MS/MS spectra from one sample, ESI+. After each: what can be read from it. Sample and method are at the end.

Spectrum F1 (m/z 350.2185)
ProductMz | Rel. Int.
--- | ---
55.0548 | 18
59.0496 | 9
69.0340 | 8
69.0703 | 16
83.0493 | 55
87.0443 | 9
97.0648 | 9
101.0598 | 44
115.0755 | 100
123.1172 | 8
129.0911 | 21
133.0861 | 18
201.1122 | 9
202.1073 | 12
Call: Likely formula C16H28O7 ([M+NH4]+, ion C16H32NO7+). Elutes at 3.5 min.
Fragment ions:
- m/z 55.0548 C4H7+
- m/z 59.0496 C3H7O+
- m/z 69.0340 C4H5O+
- m/z 69.0703 C5H9+
- m/z 83.0493 C5H7O+
- m/z 87.0443 C4H7O2+
- m/z 97.0648 C6H9O+
- m/z 101.0598 C5H9O2+
- m/z 115.0755 C6H11O2+
- m/z 123.1172 C9H15+
- m/z 129.0911 C7H13O2+
- m/z 133.0861 C6H13O3+
- m/z 201.1122 C10H17O4+
- m/z 202.1073 C9H16NO4+

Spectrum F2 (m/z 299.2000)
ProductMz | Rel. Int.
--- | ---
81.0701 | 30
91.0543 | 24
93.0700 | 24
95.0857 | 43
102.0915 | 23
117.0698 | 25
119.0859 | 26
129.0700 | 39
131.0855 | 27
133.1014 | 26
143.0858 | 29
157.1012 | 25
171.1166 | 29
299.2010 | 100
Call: The ion is C20H27O2+. Elutes at 3.5 min.
Fragment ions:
- m/z 81.0701 C6H9+
- m/z 91.0543 C7H7+
- m/z 93.0700 C7H9+
- m/z 95.0857 C7H11+
- m/z 117.0698 C9H9+
- m/z 119.0859 C9H11+
- m/z 129.0700 C10H9+
- m/z 131.0855 C10H11+
- m/z 133.1014 C10H13+
- m/z 143.0858 C11H11+
- m/z 157.1012 C12H13+
- m/z 171.1166 C13H15+
- m/z 299.2010 C20H27O2+ precursor

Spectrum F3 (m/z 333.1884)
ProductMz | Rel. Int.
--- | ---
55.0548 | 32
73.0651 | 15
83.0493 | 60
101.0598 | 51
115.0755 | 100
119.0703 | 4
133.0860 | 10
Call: Likely formula C16H28O7 ([M+H]+, ion C16H29O7+). Likely class: Fatty Acyls. Elutes at 3.5 min.
Fragment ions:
- m/z 55.0548 C4H7+
- m/z 73.0651 C4H9O+
- m/z 83.0493 C5H7O+
- m/z 101.0598 C5H9O2+
- m/z 115.0755 C6H11O2+
- m/z 119.0703 C5H11O3+
- m/z 133.0860 C6H13O3+

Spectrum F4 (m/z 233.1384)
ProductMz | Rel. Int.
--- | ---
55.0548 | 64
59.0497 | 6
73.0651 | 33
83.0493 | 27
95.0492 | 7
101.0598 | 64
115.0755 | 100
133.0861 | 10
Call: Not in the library, but it fragments like Ethylene glycol diglycidyl ether (C(COCC1CO1)OCC1CO1) offset by +58.0419 = +C3H6O. Likely C11H20O5, observed as [M+H]+. The scaffold is a hypothesis. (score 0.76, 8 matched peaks). Elutes at 3.5 min.
Fragment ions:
- m/z 55.0548 C4H7+
- m/z 59.0497 C3H7O+
- m/z 73.0651 C4H9O+
- m/z 83.0493 C5H7O+
- m/z 101.0598 C5H9O2+
- m/z 115.0755 C6H11O2+
- m/z 133.0861 C6H13O3+

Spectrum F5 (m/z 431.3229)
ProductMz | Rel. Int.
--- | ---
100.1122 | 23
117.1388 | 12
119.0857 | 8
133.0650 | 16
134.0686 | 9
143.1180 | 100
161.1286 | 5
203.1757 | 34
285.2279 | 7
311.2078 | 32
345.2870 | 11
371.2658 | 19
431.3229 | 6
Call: Likely formula C21H42N4O5 ([M+H]+, ion C21H43N4O5+). Elutes at 3.5 min.
Fragment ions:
- m/z 100.1122 C6H14N+
- m/z 117.1388 C6H17N2+
- m/z 119.0857 C9H11+
- m/z 133.0650 C9H9O+
- m/z 143.1180 C7H15N2O+
- m/z 161.1286 C7H17N2O2+
- m/z 203.1757 C10H23N2O2+
- m/z 285.2279 C14H29N4O2+
- m/z 345.2870 C17H37N4O3+
- m/z 371.2658 C18H35N4O4+
- m/z 431.3229 C21H43N4O5+ precursor

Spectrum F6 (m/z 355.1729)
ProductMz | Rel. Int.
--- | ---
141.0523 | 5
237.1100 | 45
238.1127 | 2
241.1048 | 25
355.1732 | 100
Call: Likely formula C16H28O7 ([M+Na]+, ion C16H28NaO7+). Elutes at 3.5 min.
Possible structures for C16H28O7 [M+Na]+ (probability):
- COC(=O)C(OC(=O)C(OC(=O)C(O)C(C)C)C(C)C)C(C)C 0.09
- CCCCC(O)C(=O)OC(=O)C(CCC)OC(=O)C(O)C(C)C 0.03
- not listed 0.88
Fragment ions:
- m/z 141.0523 C5H10NaO3+
- m/z 237.1100 C11H18NaO4+
- m/z 241.1048 C10H18NaO5+
- m/z 355.1732 C16H28NaO7+ precursor

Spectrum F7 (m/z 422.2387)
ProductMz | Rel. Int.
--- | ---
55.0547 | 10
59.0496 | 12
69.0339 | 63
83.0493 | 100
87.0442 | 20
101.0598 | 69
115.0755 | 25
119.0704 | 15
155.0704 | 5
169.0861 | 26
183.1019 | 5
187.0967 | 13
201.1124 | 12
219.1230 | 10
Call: Likely formula C19H32O9 ([M+NH4]+, ion C19H36NO9+). Likely class: Carboxylic acids and derivatives. Elutes at 3.6 min.
Fragment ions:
- m/z 55.0547 C4H7+
- m/z 59.0496 C3H7O+
- m/z 69.0339 C4H5O+
- m/z 83.0493 C5H7O+
- m/z 87.0442 C4H7O2+
- m/z 101.0598 C5H9O2+
- m/z 115.0755 C6H11O2+
- m/z 119.0704 C5H11O3+
- m/z 155.0704 C8H11O3+
- m/z 169.0861 C9H13O3+
- m/z 183.1019 C10H15O3+
- m/z 187.0967 C9H15O4+
- m/z 201.1124 C10H17O4+
- m/z 219.1230 C10H19O5+

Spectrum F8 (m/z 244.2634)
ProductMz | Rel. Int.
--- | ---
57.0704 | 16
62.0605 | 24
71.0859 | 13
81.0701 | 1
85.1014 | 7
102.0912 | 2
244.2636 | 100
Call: Likely formula C15H33NO ([M+H]+, ion C15H34NO+). Elutes at 3.6 min.
Possible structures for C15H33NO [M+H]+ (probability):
- 2-(tridecan-2-ylamino)ethanol, CCCCCCCCCCCC(C)NCCO 0.16
- not listed 0.84
Fragment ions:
- m/z 57.0704 C4H9+
- m/z 62.0605 C2H8NO+
- m/z 71.0859 C5H11+
- m/z 81.0701 C6H9+
- m/z 85.1014 C6H13+
- m/z 102.0912 C5H12NO+
- m/z 244.2636 C15H34NO+ precursor

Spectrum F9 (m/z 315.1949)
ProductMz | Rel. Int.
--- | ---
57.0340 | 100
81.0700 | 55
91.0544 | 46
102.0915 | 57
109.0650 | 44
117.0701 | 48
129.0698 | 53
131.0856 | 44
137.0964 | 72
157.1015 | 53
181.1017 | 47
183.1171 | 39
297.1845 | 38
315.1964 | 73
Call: The ion is C20H27O3+. Elutes at 3.6 min.
Fragment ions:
- m/z 57.0340 C3H5O+
- m/z 81.0700 C6H9+
- m/z 91.0544 C7H7+
- m/z 109.0650 C7H9O+
- m/z 117.0701 C9H9+
- m/z 129.0698 C10H9+
- m/z 131.0856 C10H11+
- m/z 137.0964 C9H13O+
- m/z 157.1015 C12H13+
- m/z 181.1017 C14H13+
- m/z 183.1171 C14H15+
- m/z 297.1845 C20H25O2+
- m/z 315.1964 C20H27O3+ precursor

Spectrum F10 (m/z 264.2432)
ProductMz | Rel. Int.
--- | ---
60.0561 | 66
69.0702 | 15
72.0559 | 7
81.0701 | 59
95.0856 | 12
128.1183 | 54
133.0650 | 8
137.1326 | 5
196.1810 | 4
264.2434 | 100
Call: Likely formula C16H29N3 ([M+H]+, ion C16H30N3+). Elutes at 3.6 min.
Possible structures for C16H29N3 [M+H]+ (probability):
- CC(C)=CCCC(C)=CCN(CC=C(C)C)C(=N)N (in silico) 0.14
- CC(C)=CCCC(C)=CCN=C(N)NCC=C(C)C (in silico) 0.06
- not listed 0.80
Fragment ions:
- m/z 69.0702 C5H9+
- m/z 81.0701 C6H9+
- m/z 95.0856 C7H11+
- m/z 128.1183 C6H14N3+
- m/z 137.1326 C10H17+
- m/z 196.1810 C11H22N3+
- m/z 264.2434 C16H30N3+ precursor

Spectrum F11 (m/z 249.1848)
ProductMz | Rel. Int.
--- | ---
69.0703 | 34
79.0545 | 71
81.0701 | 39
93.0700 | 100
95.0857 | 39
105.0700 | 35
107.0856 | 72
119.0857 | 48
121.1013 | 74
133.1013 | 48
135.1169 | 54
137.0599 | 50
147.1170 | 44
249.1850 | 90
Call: The ion is C16H25O2+. Elutes at 3.6 min.
Fragment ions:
- m/z 69.0703 C5H9+
- m/z 79.0545 C6H7+
- m/z 81.0701 C6H9+
- m/z 93.0700 C7H9+
- m/z 95.0857 C7H11+
- m/z 105.0700 C8H9+
- m/z 107.0856 C8H11+
- m/z 119.0857 C9H11+
- m/z 121.1013 C9H13+
- m/z 133.1013 C10H13+
- m/z 135.1169 C10H15+
- m/z 137.0599 C8H9O2+
- m/z 147.1170 C11H15+
- m/z 249.1850 C16H25O2+ precursor

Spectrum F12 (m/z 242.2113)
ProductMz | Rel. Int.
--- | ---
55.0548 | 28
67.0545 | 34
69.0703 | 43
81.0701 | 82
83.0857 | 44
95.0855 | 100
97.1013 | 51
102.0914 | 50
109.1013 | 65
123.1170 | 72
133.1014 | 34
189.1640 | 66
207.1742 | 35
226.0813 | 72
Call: The ion is C14H28NO2+. Elutes at 3.6 min.
Fragment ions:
- m/z 55.0548 C4H7+
- m/z 67.0545 C5H7+
- m/z 69.0703 C5H9+
- m/z 81.0701 C6H9+
- m/z 83.0857 C6H11+
- m/z 95.0855 C7H11+
- m/z 97.1013 C7H13+
- m/z 109.1013 C8H13+
- m/z 123.1170 C9H15+
- m/z 133.1014 C10H13+
- m/z 189.1640 C14H21+
- m/z 207.1742 C14H23O+

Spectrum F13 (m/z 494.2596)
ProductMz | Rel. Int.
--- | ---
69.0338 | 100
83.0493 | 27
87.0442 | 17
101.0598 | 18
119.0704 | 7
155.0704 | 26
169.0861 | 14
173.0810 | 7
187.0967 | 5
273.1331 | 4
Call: Likely formula C22H36O11 ([M+NH4]+, ion C22H40NO11+). Likely class: Carboxylic acids and derivatives. Elutes at 3.6 min.
Fragment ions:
- m/z 69.0338 C4H5O+
- m/z 83.0493 C5H7O+
- m/z 87.0442 C4H7O2+
- m/z 101.0598 C5H9O2+
- m/z 119.0704 C5H11O3+
- m/z 155.0704 C8H11O3+
- m/z 169.0861 C9H13O3+
- m/z 173.0810 C8H13O4+
- m/z 187.0967 C9H15O4+
- m/z 273.1331 C13H21O6+

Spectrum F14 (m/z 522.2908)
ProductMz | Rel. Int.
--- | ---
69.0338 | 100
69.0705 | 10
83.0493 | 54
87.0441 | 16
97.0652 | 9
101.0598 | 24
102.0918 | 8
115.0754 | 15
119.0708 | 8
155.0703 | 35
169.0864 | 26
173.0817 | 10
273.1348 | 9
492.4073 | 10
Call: Likely formula C24H40O11 ([M+NH4]+, ion C24H44NO11+). Likely class: Carboxylic acids and derivatives. Elutes at 3.6 min.
Fragment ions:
- m/z 69.0338 C4H5O+
- m/z 69.0705 C5H9+
- m/z 83.0493 C5H7O+
- m/z 87.0441 C4H7O2+
- m/z 97.0652 C6H9O+
- m/z 101.0598 C5H9O2+
- m/z 115.0754 C6H11O2+
- m/z 119.0708 C5H11O3+
- m/z 155.0703 C8H11O3+
- m/z 169.0864 C9H13O3+
- m/z 173.0817 C8H13O4+
- m/z 273.1348 C13H21O6+

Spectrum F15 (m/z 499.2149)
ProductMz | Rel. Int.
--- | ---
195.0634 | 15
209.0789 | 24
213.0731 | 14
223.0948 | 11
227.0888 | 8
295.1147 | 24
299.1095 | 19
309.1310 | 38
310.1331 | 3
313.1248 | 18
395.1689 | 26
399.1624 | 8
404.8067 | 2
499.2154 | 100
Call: Likely formula C22H36O11 ([M+Na]+, ion C22H36NaO11+). Elutes at 3.6 min.
Fragment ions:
- m/z 195.0634 C8H12NaO4+
- m/z 209.0789 C9H14NaO4+
- m/z 213.0731 C8H14NaO5+
- m/z 223.0948 C10H16NaO4+
- m/z 227.0888 C9H16NaO5+
- m/z 295.1147 C13H20NaO6+
- m/z 299.1095 C12H20NaO7+
- m/z 309.1310 C14H22NaO6+
- m/z 313.1248 C13H22NaO7+
- m/z 399.1624 C17H28NaO9+
- m/z 499.2154 C22H36NaO11+ precursor

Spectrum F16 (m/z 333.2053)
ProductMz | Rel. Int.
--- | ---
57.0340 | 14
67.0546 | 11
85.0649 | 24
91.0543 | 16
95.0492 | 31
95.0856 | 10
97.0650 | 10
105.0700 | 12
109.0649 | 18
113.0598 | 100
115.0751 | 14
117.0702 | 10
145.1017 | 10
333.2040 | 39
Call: Likely formula C20H28O4 ([M+H]+, ion C20H29O4+). Elutes at 3.6 min.
Fragment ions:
- m/z 57.0340 C3H5O+
- m/z 67.0546 C5H7+
- m/z 85.0649 C5H9O+
- m/z 91.0543 C7H7+
- m/z 95.0492 C6H7O+
- m/z 95.0856 C7H11+
- m/z 97.0650 C6H9O+
- m/z 105.0700 C8H9+
- m/z 109.0649 C7H9O+
- m/z 113.0598 C6H9O2+
- m/z 115.0751 C6H11O2+
- m/z 117.0702 C9H9+
- m/z 145.1017 C11H13+
- m/z 333.2040 C20H29O4+ precursor

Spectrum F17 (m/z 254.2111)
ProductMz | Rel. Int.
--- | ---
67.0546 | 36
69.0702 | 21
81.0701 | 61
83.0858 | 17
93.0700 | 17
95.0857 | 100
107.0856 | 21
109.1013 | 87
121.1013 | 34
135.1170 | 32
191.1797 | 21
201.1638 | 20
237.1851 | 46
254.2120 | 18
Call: The ion is C15H28NO2+. Elutes at 3.7 min.
Fragment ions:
- m/z 67.0546 C5H7+
- m/z 69.0702 C5H9+
- m/z 81.0701 C6H9+
- m/z 83.0858 C6H11+
- m/z 93.0700 C7H9+
- m/z 95.0857 C7H11+
- m/z 107.0856 C8H11+
- m/z 109.1013 C8H13+
- m/z 121.1013 C9H13+
- m/z 135.1170 C10H15+
- m/z 191.1797 C14H23+
- m/z 201.1638 C15H21+
- m/z 237.1851 C15H25O2+
- m/z 254.2120 C15H28NO2+ precursor

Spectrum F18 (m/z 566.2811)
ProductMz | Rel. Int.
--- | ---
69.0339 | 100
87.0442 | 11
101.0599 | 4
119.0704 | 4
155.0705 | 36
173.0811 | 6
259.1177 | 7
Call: Likely formula C25H40O13 ([M+NH4]+, ion C25H44NO13+). Likely class: Carboxylic acids and derivatives. Elutes at 3.7 min.
Possible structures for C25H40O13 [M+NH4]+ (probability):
- COC(=O)CC(C)OC(=O)CC(C)OC(=O)CC(C)OC(=O)CC(C)OC(=O)CC(C)OC(=O)CC(C)O (in silico) 0.20
- not listed 0.80
Fragment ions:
- m/z 69.0339 C4H5O+
- m/z 87.0442 C4H7O2+
- m/z 101.0599 C5H9O2+
- m/z 119.0704 C5H11O3+
- m/z 155.0705 C8H11O3+
- m/z 173.0811 C8H13O4+
- m/z 259.1177 C12H19O6+

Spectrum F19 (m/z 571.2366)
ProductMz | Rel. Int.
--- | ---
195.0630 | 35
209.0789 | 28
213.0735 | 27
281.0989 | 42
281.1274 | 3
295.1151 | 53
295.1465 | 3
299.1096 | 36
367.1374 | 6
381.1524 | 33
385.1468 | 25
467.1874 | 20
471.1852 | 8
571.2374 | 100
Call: Likely formula C25H40O13 ([M+Na]+, ion C25H40NaO13+). Likely class: Carboxylic acids and derivatives. Elutes at 3.7 min.
Possible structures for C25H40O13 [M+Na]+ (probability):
- COC(=O)CC(C)OC(=O)CC(C)OC(=O)CC(C)OC(=O)CC(C)OC(=O)CC(C)OC(=O)CC(C)O (in silico) 0.18
- CCC(O)C(=O)OC(CC)C(=O)OC(CC)C(=O)OC(CC)C(=O)OC(CC)C(=O)OC(CC)C(=O)OC 0.04
- not listed 0.78
Fragment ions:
- m/z 195.0630 C8H12NaO4+
- m/z 209.0789 C9H14NaO4+
- m/z 213.0735 C8H14NaO5+
- m/z 281.0989 C12H18NaO6+
- m/z 295.1151 C13H20NaO6+
- m/z 299.1096 C12H20NaO7+
- m/z 381.1524 C17H26NaO8+
- m/z 385.1468 C16H26NaO9+
- m/z 467.1874 C21H32NaO10+
- m/z 571.2374 C25H40NaO13+ precursor

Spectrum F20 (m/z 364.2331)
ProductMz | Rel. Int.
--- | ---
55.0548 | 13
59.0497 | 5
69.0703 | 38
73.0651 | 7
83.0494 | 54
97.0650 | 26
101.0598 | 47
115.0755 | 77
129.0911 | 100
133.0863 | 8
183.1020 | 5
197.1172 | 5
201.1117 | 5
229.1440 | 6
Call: Likely formula C17H30O7 ([M+NH4]+, ion C17H34NO7+). Elutes at 3.7 min.
Fragment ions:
- m/z 55.0548 C4H7+
- m/z 59.0497 C3H7O+
- m/z 69.0703 C5H9+
- m/z 73.0651 C4H9O+
- m/z 83.0494 C5H7O+
- m/z 97.0650 C6H9O+
- m/z 101.0598 C5H9O2+
- m/z 115.0755 C6H11O2+
- m/z 129.0911 C7H13O2+
- m/z 133.0863 C6H13O3+
- m/z 183.1020 C10H15O3+
- m/z 197.1172 C11H17O3+
- m/z 201.1117 C10H17O4+
- m/z 229.1440 C12H21O4+

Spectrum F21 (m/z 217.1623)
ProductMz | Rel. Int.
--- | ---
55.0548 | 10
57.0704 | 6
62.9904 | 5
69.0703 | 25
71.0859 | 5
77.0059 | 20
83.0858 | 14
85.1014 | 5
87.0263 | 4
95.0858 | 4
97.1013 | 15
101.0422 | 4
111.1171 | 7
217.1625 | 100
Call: Likely formula C12H24OS ([M+H]+, ion C12H25OS+). Elutes at 3.7 min.
Possible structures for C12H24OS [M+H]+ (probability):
- CCCCCCCCCCCC=S=O (in silico) 0.10
- not listed 0.90
Fragment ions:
- m/z 55.0548 C4H7+
- m/z 57.0704 C4H9+
- m/z 62.9904 CH3OS+
- m/z 69.0703 C5H9+
- m/z 71.0859 C5H11+
- m/z 77.0059 C2H5OS+
- m/z 83.0858 C6H11+
- m/z 85.1014 C6H13+
- m/z 87.0263 C4H7S+
- m/z 95.0858 C7H11+
- m/z 97.1013 C7H13+
- m/z 101.0422 C5H9S+
- m/z 111.1171 C8H15+
- m/z 217.1625 C12H25OS+ precursor

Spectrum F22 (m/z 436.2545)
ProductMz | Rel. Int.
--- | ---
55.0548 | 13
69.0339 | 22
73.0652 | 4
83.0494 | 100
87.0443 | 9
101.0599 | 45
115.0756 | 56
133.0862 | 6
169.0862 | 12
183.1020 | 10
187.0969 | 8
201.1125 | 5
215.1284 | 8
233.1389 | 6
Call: Likely formula C20H34O9 ([M+NH4]+, ion C20H38NO9+). Elutes at 3.8 min.
Fragment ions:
- m/z 55.0548 C4H7+
- m/z 69.0339 C4H5O+
- m/z 73.0652 C4H9O+
- m/z 83.0494 C5H7O+
- m/z 87.0443 C4H7O2+
- m/z 101.0599 C5H9O2+
- m/z 115.0756 C6H11O2+
- m/z 133.0862 C6H13O3+
- m/z 169.0862 C9H13O3+
- m/z 183.1020 C10H15O3+
- m/z 187.0969 C9H15O4+
- m/z 201.1125 C10H17O4+
- m/z 215.1284 C11H19O4+
- m/z 233.1389 C11H21O5+

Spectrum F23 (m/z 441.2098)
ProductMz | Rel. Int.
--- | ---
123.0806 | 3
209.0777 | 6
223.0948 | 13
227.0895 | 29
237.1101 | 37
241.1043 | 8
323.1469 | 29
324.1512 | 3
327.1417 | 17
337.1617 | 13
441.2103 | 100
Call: Likely formula C20H34O9 ([M+Na]+, ion C20H34NaO9+). Elutes at 3.8 min.
Fragment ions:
- m/z 123.0806 C8H11O+
- m/z 209.0777 C9H14NaO4+
- m/z 223.0948 C10H16NaO4+
- m/z 227.0895 C9H16NaO5+
- m/z 237.1101 C11H18NaO4+
- m/z 241.1043 C10H18NaO5+
- m/z 323.1469 C15H24NaO6+
- m/z 327.1417 C14H24NaO7+
- m/z 337.1617 C16H26NaO6+
- m/z 441.2103 C20H34NaO9+ precursor

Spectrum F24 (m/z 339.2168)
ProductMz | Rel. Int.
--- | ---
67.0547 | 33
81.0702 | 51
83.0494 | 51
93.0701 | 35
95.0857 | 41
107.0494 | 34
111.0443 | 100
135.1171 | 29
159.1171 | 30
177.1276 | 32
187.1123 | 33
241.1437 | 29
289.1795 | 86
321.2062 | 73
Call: The ion is C19H31O5+. Elutes at 3.8 min.
Fragment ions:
- m/z 67.0547 C5H7+
- m/z 81.0702 C6H9+
- m/z 83.0494 C5H7O+
- m/z 93.0701 C7H9+
- m/z 95.0857 C7H11+
- m/z 107.0494 C7H7O+
- m/z 111.0443 C6H7O2+
- m/z 135.1171 C10H15+
- m/z 159.1171 C12H15+
- m/z 177.1276 C12H17O+
- m/z 241.1437 C13H21O4+
- m/z 289.1795 C18H25O3+
- m/z 321.2062 C19H29O4+

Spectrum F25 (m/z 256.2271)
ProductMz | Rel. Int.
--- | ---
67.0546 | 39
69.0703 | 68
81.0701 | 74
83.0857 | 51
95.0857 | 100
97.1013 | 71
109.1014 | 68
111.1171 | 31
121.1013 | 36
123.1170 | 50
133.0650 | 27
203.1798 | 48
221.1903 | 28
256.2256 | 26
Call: The ion is C15H30NO2+. Elutes at 3.8 min.
Fragment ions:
- m/z 67.0546 C5H7+
- m/z 69.0703 C5H9+
- m/z 81.0701 C6H9+
- m/z 83.0857 C6H11+
- m/z 95.0857 C7H11+
- m/z 97.1013 C7H13+
- m/z 109.1014 C8H13+
- m/z 111.1171 C8H15+
- m/z 121.1013 C9H13+
- m/z 123.1170 C9H15+
- m/z 203.1798 C15H23+
- m/z 221.1903 C15H25O+
- m/z 256.2256 C15H30NO2+ precursor

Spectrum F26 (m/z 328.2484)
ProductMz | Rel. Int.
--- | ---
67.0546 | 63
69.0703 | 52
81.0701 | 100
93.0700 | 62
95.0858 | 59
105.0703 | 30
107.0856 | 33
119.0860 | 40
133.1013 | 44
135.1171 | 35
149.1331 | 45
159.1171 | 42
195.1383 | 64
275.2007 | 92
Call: The ion is C18H34NO4+. Elutes at 3.8 min.
Fragment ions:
- m/z 67.0546 C5H7+
- m/z 69.0703 C5H9+
- m/z 81.0701 C6H9+
- m/z 93.0700 C7H9+
- m/z 95.0858 C7H11+
- m/z 105.0703 C8H9+
- m/z 107.0856 C8H11+
- m/z 119.0860 C9H11+
- m/z 133.1013 C10H13+
- m/z 135.1171 C10H15+
- m/z 149.1331 C11H17+
- m/z 159.1171 C12H15+
- m/z 195.1383 C12H19O2+
- m/z 275.2007 C18H27O2+

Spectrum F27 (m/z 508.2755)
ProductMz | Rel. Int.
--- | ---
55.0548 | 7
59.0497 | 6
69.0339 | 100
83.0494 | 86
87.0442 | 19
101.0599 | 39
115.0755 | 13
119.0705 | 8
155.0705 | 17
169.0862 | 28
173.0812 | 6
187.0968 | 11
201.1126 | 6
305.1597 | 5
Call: Likely formula C23H38O11 ([M+NH4]+, ion C23H42NO11+). Likely class: Carboxylic acids and derivatives. Elutes at 3.8 min.
Fragment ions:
- m/z 55.0548 C4H7+
- m/z 59.0497 C3H7O+
- m/z 69.0339 C4H5O+
- m/z 83.0494 C5H7O+
- m/z 87.0442 C4H7O2+
- m/z 101.0599 C5H9O2+
- m/z 115.0755 C6H11O2+
- m/z 119.0705 C5H11O3+
- m/z 155.0705 C8H11O3+
- m/z 169.0862 C9H13O3+
- m/z 173.0812 C8H13O4+
- m/z 187.0968 C9H15O4+
- m/z 201.1126 C10H17O4+
- m/z 305.1597 C14H25O7+

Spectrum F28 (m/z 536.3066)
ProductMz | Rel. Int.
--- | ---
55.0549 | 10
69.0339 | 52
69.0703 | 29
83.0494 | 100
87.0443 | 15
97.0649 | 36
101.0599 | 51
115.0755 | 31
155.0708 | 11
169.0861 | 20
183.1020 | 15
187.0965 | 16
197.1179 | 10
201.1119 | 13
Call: Likely formula C25H42O11 ([M+NH4]+, ion C25H46NO11+). Elutes at 3.8 min.
Fragment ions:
- m/z 55.0549 C4H7+
- m/z 69.0339 C4H5O+
- m/z 69.0703 C5H9+
- m/z 83.0494 C5H7O+
- m/z 87.0443 C4H7O2+
- m/z 97.0649 C6H9O+
- m/z 101.0599 C5H9O2+
- m/z 115.0755 C6H11O2+
- m/z 155.0708 C8H11O3+
- m/z 169.0861 C9H13O3+
- m/z 183.1020 C10H15O3+
- m/z 187.0965 C9H15O4+
- m/z 197.1179 C11H17O3+
- m/z 201.1119 C10H17O4+

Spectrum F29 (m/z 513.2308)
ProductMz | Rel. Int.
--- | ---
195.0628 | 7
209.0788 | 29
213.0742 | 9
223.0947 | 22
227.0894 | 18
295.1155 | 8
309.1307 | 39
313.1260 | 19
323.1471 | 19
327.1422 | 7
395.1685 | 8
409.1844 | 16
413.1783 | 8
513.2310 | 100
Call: Likely formula C23H38O11 ([M+Na]+, ion C23H38NaO11+). Elutes at 3.8 min.
Fragment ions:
- m/z 195.0628 C8H12NaO4+
- m/z 209.0788 C9H14NaO4+
- m/z 213.0742 C8H14NaO5+
- m/z 223.0947 C10H16NaO4+
- m/z 227.0894 C9H16NaO5+
- m/z 295.1155 C13H20NaO6+
- m/z 309.1307 C14H22NaO6+
- m/z 313.1260 C13H22NaO7+
- m/z 323.1471 C15H24NaO6+
- m/z 327.1422 C14H24NaO7+
- m/z 413.1783 C18H30NaO9+
- m/z 513.2310 C23H38NaO11+ precursor

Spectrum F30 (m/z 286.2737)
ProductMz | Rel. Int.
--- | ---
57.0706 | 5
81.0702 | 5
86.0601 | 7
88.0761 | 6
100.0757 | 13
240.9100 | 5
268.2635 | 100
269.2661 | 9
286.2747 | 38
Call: The ion is C17H36NO2+. Elutes at 3.8 min.
Fragment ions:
- m/z 57.0706 C4H9+
- m/z 81.0702 C6H9+
- m/z 86.0601 C4H8NO+
- m/z 88.0761 C4H10NO+
- m/z 100.0757 C5H10NO+
- m/z 268.2635 C17H34NO+
- m/z 286.2747 C17H36NO2+ precursor

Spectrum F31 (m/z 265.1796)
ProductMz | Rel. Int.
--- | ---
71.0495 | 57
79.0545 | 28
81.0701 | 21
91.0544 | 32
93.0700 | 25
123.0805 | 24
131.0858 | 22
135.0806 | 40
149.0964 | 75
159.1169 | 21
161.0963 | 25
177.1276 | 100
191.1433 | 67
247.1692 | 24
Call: The ion is C16H25O3+. Elutes at 3.8 min.
Fragment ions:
- m/z 71.0495 C4H7O+
- m/z 79.0545 C6H7+
- m/z 81.0701 C6H9+
- m/z 91.0544 C7H7+
- m/z 93.0700 C7H9+
- m/z 123.0805 C8H11O+
- m/z 131.0858 C10H11+
- m/z 135.0806 C9H11O+
- m/z 149.0964 C10H13O+
- m/z 159.1169 C12H15+
- m/z 161.0963 C11H13O+
- m/z 177.1276 C12H17O+
- m/z 191.1433 C13H19O+
- m/z 247.1692 C16H23O2+

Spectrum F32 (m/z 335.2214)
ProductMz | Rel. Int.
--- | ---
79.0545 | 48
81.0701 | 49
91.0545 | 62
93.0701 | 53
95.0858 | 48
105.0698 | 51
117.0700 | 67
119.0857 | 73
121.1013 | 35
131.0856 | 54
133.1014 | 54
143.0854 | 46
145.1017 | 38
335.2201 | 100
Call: Likely formula C20H30O4 ([M+H]+, ion C20H31O4+). Elutes at 3.8 min.
Fragment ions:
- m/z 79.0545 C6H7+
- m/z 81.0701 C6H9+
- m/z 91.0545 C7H7+
- m/z 93.0701 C7H9+
- m/z 95.0858 C7H11+
- m/z 105.0698 C8H9+
- m/z 117.0700 C9H9+
- m/z 119.0857 C9H11+
- m/z 121.1013 C9H13+
- m/z 131.0856 C10H11+
- m/z 133.1014 C10H13+
- m/z 143.0854 C11H11+
- m/z 145.1017 C11H13+
- m/z 335.2201 C20H31O4+ precursor

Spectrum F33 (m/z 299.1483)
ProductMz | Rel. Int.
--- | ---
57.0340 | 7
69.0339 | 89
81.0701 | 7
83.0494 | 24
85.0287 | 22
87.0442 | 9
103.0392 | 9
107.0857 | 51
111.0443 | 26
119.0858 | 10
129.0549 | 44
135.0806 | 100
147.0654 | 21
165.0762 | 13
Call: Likely formula C15H22O6 ([M+H]+, ion C15H23O6+). Elutes at 3.9 min.
Possible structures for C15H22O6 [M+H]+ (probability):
- Cc1ccc(C2OCC(O)C(C(O)C(O)CO)O2)cc1C 0.14
- Cc1ccc(C2OC(CO)C(O)C(C(O)CO)O2)cc1C 0.11
- Cc1ccc(C2OCC(O)C(C(O)C(O)CO)O2)c(C)c1 0.05
- not listed 0.70
Fragment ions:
- m/z 57.0340 C3H5O+
- m/z 69.0339 C4H5O+
- m/z 81.0701 C6H9+
- m/z 83.0494 C5H7O+
- m/z 85.0287 C4H5O2+
- m/z 87.0442 C4H7O2+
- m/z 103.0392 C4H7O3+
- m/z 107.0857 C8H11+
- m/z 111.0443 C6H7O2+
- m/z 119.0858 C9H11+
- m/z 129.0549 C6H9O3+
- m/z 135.0806 C9H11O+
- m/z 147.0654 C6H11O4+
- m/z 165.0762 C6H13O5+

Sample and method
Source given for the study: environmental samples
MS platform: Q Exactive
Preparation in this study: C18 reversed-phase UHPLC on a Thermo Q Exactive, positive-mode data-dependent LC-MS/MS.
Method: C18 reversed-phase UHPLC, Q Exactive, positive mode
Title: EMP 500 Metabolomics
